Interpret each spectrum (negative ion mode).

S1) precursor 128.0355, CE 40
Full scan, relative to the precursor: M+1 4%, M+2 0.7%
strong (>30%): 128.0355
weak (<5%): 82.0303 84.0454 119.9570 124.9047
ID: Composition C5H6NO3-; not identified further. Estimated probability 1.00. RT = 0.0 min.
Fragment ions: 82.0303 C4H4NO- loss of CH2O2; 84.0454 C4H6NO- loss of CO2; 128.0355 precursor

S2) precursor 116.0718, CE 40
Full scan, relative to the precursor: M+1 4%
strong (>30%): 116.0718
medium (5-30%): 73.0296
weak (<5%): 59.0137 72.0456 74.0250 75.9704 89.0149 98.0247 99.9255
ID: Composition C5H10NO2-; not identified further. Class: Carboxylic acids and derivatives. Estimated probability 1.00. RT = 0.0 min.
Fragment ions: 59.0137 C2H3O2- loss of C3H7N; 72.0456 C3H6NO- loss of C2H4O; 73.0296 C3H5O2- loss of C2H5N; 74.0250 C2H4NO2- loss of C3H6; 116.0718 precursor

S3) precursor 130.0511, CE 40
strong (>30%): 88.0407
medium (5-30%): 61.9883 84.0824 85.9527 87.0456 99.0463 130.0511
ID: Composition C5H8NO3-; not identified further. Class: Carboxylic acids and derivatives. Estimated probability 0.97. RT = 0.1 min.
Fragment ions: 87.0456 C4H7O2- loss of HNCO; 88.0407 C3H6NO2- loss of C2H2O; 130.0511 precursor

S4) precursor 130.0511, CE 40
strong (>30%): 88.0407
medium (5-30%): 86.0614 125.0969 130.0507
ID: Composition C5H8NO3-; not identified further. Estimated probability 0.91. RT = 0.4 min.
Fragment ions: 86.0614 C4H8NO- loss of CO2; 88.0407 C3H6NO2- loss of C2H2O; 130.0507 precursor

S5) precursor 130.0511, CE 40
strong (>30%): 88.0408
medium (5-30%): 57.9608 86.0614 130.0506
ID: Composition C5H8NO3-; not identified further. Estimated probability 0.99. RT = 0.6 min.
Fragment ions: 86.0614 C4H8NO- loss of CO2; 88.0408 C3H6NO2- loss of C2H2O; 130.0506 precursor

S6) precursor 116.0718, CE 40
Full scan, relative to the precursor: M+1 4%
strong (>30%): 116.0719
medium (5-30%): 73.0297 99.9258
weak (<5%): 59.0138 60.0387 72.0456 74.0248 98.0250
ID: Composition C5H10NO2-; not identified further. Estimated probability 1.00. RT = 1.1 min.
Fragment ions: 59.0138 C2H3O2- loss of C3H7N; 72.0456 C3H6NO- loss of C2H4O; 73.0297 C3H5O2- loss of C2H5N; 74.0248 C2H4NO2- loss of C3H6; 116.0719 precursor

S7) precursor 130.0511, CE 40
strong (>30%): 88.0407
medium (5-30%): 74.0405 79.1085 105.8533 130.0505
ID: Composition C5H8NO3-; not identified further. Estimated probability 0.92. RT = 1.4 min.
Fragment ions: 88.0407 C3H6NO2- loss of C2H2O; 130.0505 precursor

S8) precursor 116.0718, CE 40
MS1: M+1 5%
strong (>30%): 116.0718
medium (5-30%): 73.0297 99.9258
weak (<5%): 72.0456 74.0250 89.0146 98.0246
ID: Composition C5H10NO2-; not identified further. Estimated probability 1.00. RT = 1.5 min.
Fragment ions: 72.0456 C3H6NO- loss of C2H4O; 73.0297 C3H5O2- loss of C2H5N; 74.0250 C2H4NO2- loss of C3H6; 116.0718 precursor

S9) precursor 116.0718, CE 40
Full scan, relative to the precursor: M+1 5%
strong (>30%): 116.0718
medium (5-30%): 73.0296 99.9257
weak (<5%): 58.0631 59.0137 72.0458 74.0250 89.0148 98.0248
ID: Composition C5H10NO2-; not identified further. Estimated probability 1.00. RT = 1.6 min.
Fragment ions: 59.0137 C2H3O2- loss of C3H7N; 72.0458 C3H6NO- loss of C2H4O; 73.0296 C3H5O2- loss of C2H5N; 74.0250 C2H4NO2- loss of C3H6; 116.0718 precursor

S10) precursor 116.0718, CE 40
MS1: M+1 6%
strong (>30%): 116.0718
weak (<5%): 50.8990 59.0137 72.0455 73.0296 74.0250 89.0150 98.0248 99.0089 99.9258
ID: Composition C5H10NO2-; not identified further. Class: Carboxylic acids and derivatives. Estimated probability 1.00. RT = 1.8 min.
Fragment ions: 59.0137 C2H3O2- loss of C3H7N; 72.0455 C3H6NO- loss of C2H4O; 73.0296 C3H5O2- loss of C2H5N; 74.0250 C2H4NO2- loss of C3H6; 116.0718 precursor

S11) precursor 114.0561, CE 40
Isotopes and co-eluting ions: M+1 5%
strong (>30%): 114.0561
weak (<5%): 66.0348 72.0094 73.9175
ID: Composition C5H8NO2-; not identified further. Estimated probability 0.90. RT = 1.9 min.
Fragment ions: 66.0348 C4H4N- loss of CH4O2; 72.0094 C2H2NO2- loss of C3H6; 114.0561 precursor

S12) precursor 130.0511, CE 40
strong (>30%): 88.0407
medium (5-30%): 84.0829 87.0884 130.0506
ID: Composition C5H8NO3-; not identified further. Estimated probability 0.92. RT = 2.1 min.
Fragment ions: 88.0407 C3H6NO2- loss of C2H2O; 130.0506 precursor

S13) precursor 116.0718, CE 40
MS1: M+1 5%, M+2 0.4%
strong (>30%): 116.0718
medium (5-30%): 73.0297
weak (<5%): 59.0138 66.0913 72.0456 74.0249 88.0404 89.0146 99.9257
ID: Composition C5H10NO2-; not identified further. Class: Carboxylic acids and derivatives. Estimated probability 1.00. RT = 2.2 min.
Fragment ions: 59.0138 C2H3O2- loss of C3H7N; 72.0456 C3H6NO- loss of C2H4O; 73.0297 C3H5O2- loss of C2H5N; 74.0249 C2H4NO2- loss of C3H6; 88.0404 C3H6NO2- loss of C2H4; 116.0718 precursor

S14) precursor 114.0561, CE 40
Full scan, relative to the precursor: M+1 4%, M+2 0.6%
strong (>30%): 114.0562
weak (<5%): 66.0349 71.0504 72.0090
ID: Composition C5H8NO2-; not identified further. Estimated probability 0.90. RT = 2.4 min.
Fragment ions: 66.0349 C4H4N- loss of CH4O2; 71.0504 C4H7O- loss of HNCO; 72.0090 C2H2NO2- loss of C3H6; 114.0562 precursor

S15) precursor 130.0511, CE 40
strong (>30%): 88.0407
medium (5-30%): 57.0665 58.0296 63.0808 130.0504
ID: Composition C5H8NO3-; not identified further. Estimated probability 0.96. RT = 2.5 min.
Fragment ions: 58.0296 C2H4NO- loss of C3H4O2; 88.0407 C3H6NO2- loss of C2H2O; 130.0504 precursor

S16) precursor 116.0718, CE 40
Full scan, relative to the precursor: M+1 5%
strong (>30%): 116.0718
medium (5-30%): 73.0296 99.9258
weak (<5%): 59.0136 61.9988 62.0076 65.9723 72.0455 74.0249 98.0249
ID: Composition C5H10NO2-; not identified further. Class: Carboxylic acids and derivatives. Estimated probability 1.00. RT = 2.5 min.
Fragment ions: 59.0136 C2H3O2- loss of C3H7N; 72.0455 C3H6NO- loss of C2H4O; 73.0296 C3H5O2- loss of C2H5N; 74.0249 C2H4NO2- loss of C3H6; 116.0718 precursor

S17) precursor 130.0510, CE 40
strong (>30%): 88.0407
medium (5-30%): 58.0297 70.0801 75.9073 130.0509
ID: Composition C5H8NO3-; not identified further. Class: Carboxylic acids and derivatives. Estimated probability 0.96. RT = 2.6 min.
Fragment ions: 58.0297 C2H4NO- loss of C3H4O2; 88.0407 C3H6NO2- loss of C2H2O; 130.0509 precursor

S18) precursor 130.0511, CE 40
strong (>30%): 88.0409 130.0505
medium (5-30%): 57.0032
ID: Composition C5H8NO3-; not identified further. Estimated probability 1.00. RT = 2.8 min.
Fragment ions: 88.0409 C3H6NO2- loss of C2H2O; 130.0505 precursor

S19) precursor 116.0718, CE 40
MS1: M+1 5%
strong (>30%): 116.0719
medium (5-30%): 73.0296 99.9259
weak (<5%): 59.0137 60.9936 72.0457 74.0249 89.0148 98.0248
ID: Composition C5H10NO2-; not identified further. Class: Carboxylic acids and derivatives. Estimated probability 1.00. RT = 2.9 min.
Fragment ions: 59.0137 C2H3O2- loss of C3H7N; 72.0457 C3H6NO- loss of C2H4O; 73.0296 C3H5O2- loss of C2H5N; 74.0249 C2H4NO2- loss of C3H6; 116.0719 precursor

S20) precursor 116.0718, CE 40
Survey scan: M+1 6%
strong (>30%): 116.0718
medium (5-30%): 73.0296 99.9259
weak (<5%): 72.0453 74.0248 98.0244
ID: Composition C5H10NO2-; not identified further. Class: Carboxylic acids and derivatives. Estimated probability 1.00. RT = 3.2 min.
Fragment ions: 72.0453 C3H6NO- loss of C2H4O; 73.0296 C3H5O2- loss of C2H5N; 74.0248 C2H4NO2- loss of C3H6; 116.0718 precursor

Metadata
Organism or sample type: Mus musculus
Instrument: Thermo Q Exactive Orbitrap
Study design: Tests whether myeloid arginase-1 activity drives arginine depletion in the pancreatic tumor microenvironment. Orthotopic pancreatic tumors were grown in myeloid Arg1 knockout mice versus floxed controls, or in mice given the arginase inhibitor CB-1158 versus vehicle. Amino acids in tumor interstitial fluid were measured.
Time: 2 hours after treatment
Material: tumor interstitial fluid (pancreatic ductal adenocarcinoma)
Treatment: arginase inhibitor CB-1158
Dose: 100 mg/kg
Run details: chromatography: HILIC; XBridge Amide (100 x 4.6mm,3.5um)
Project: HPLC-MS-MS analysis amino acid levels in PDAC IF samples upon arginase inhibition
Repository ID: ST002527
